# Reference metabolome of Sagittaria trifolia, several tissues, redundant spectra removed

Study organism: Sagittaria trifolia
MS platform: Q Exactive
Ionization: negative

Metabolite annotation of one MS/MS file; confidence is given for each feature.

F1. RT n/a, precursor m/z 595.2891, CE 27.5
High [33-100%] at m/z 78.9590 [O3P-]; 152.9959 [C3H6O5P-]; 279.2329 [C18H31O2-]; 595.2889 [C27H48O12P- (precursor)].
Mid [8-33%] at m/z 80.9168; 96.9695 [H2O4P-]; 223.0014 [C6H8O7P-]; 241.0119 [C6H10O8P-]; 315.0485 [C9H16O10P-].
Low [0-8%] at m/z 277.2172 [C18H29O2-].
Lipid: LPI 18:2 (C27H49O12P, [M-H]-). Double-bond position and branching are not determined.

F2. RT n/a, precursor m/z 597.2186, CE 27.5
High [33-100%] at m/z 59.0138 [C2H3O2-]; 399.1447 [C22H23O7-].
Mid [8-33%] at m/z 71.0138 [C3H3O2-]; 89.0244 [C3H5O3-]; 101.0244 [C4H5O3-]; 113.0245 [C5H5O3-]; 119.0350 [C4H7O4-]; 166.0273 [C8H6O4-•]; 181.0506 [C9H9O4-]; 369.0964.
C28H37O14-; most likely C28H38O14 as [M-H]-. No structure assigned. Estimated probability 0.96.
Possible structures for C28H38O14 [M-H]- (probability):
  COc1cc(C2OCC(C(OC3OC(CO)C(O)C(O)C3O)c3cc(OC)c(O)c(OC)c3)C2CO)cc(OC)c1O (in silico): 0.09
  COc1cc(C(O)C2COC(c3cc(OC)c(O)c(OC)c3)C2COC2OC(CO)C(O)C(O)C2O)cc(OC)c1O (in silico): 0.06
  ligraminol B, COc1cc(C2OC(c3cc(OC)c(O)c(OC)c3)C(COC3OC(CO)C(O)C(O)C3O)C2CO)cc(OC)c1O: 0.04
  none of these: 0.81

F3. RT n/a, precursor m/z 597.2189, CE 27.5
High [33-100%] at m/z 59.0138 [C2H3O2-]; 71.0138 [C3H3O2-]; 89.0244 [C3H5O3-]; 181.0506 [C9H9O4-]; 399.1447 [C22H23O7-].
Mid [8-33%] at m/z 101.0244 [C4H5O3-]; 119.0350 [C4H7O4-]; 166.0272 [C8H6O4-•]; 323.0915; 387.1449 [C21H23O7-].
C28H37O14-; most likely C28H38O14 as [M-H]-. No structure assigned. Estimated probability 0.96.
Possible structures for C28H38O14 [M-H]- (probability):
  COc1cc(C2OCC(C(OC3OC(CO)C(O)C(O)C3O)c3cc(OC)c(O)c(OC)c3)C2CO)cc(OC)c1O (in silico): 0.09
  COc1cc(C(O)C2COC(c3cc(OC)c(O)c(OC)c3)C2COC2OC(CO)C(O)C(O)C2O)cc(OC)c1O (in silico): 0.06
  ligraminol B, COc1cc(C2OC(c3cc(OC)c(O)c(OC)c3)C(COC3OC(CO)C(O)C(O)C3O)C2CO)cc(OC)c1O: 0.04
  none of these: 0.81

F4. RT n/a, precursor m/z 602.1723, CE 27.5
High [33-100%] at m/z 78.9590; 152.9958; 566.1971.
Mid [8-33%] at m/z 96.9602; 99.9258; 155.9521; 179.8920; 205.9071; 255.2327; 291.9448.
No annotation.

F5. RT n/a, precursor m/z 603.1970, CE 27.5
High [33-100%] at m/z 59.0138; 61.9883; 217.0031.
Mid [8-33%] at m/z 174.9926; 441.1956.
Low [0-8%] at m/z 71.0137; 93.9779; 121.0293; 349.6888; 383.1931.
No annotation.

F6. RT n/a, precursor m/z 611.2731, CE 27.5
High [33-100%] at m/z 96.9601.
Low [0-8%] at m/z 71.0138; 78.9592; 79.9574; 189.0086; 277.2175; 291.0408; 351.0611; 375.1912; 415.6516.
Not annotated.

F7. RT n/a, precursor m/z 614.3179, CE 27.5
High [33-100%] at m/z 88.0404 [C3H6NO2-]; 614.3182 [C30H48NO12- (precursor)].
Mid [8-33%] at m/z 59.0137 [C2H3O2-]; 61.9883; 71.0139 [C3H3O2-]; 115.0038 [C4H3O4-]; 132.0304 [C4H6NO4-]; 469.1751.
Low [0-8%] at m/z 101.0247 [C4H5O3-]; 499.2912 [C26H43O9-].
Ion formula probably C30H48NO12-. Estimated probability 0.61.

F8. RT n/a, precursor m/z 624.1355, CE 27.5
High [33-100%] at m/z 112.9881 [C4HO4-]; 149.0092 [C4H5O6-]; 286.1083 [C16H16NO4-]; 330.0981 [C17H16NO6-].
Mid [8-33%] at m/z 87.0088 [C3H3O3-]; 135.0452 [C8H7O2-]; 179.0349 [C9H7O4-]; 242.0585 [C14H10O4-•]; 312.0882 [C17H14NO5-]; 462.1047 [C21H20NO11-].
The ion is C30H26NO14-. Estimated probability 1.00.

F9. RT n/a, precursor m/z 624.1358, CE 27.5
High [33-100%] at m/z 112.9881 [C4HO4-]; 135.0452 [C8H7O2-]; 152.0717 [C8H10NO2-]; 286.1086 [C16H16NO4-].
Mid [8-33%] at m/z 87.0087 [C3H3O3-]; 149.0092 [C4H5O6-]; 161.0244 [C9H5O3-]; 219.0297 [C11H7O5-]; 293.0305 [C13H9O8-]; 462.1037 [C21H20NO11-].
The ion is C30H26NO14-. Estimated probability 1.00.

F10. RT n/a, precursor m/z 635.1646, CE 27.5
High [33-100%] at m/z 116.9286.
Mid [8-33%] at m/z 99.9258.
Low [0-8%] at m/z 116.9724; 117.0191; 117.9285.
No annotation.

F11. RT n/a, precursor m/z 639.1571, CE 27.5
High [33-100%] at m/z 313.0354 [C16H9O7-]; 315.0508 [C16H11O7-]; 477.1038 [C22H21O12-]; 639.1562 [C28H31O17- (precursor)].
Mid [8-33%] at m/z 242.0223; 270.0171; 271.0244; 299.0199; 300.0275 [C15H8O7-•]; 314.0426.
C28H31O17-; most likely C28H32O17 as [M-H]-. No structure assigned. Likely class: Flavonoids. Estimated probability 0.99.

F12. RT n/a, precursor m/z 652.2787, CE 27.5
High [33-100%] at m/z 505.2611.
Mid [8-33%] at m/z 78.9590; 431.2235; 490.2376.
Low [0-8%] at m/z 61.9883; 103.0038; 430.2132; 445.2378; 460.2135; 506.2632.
No annotation.
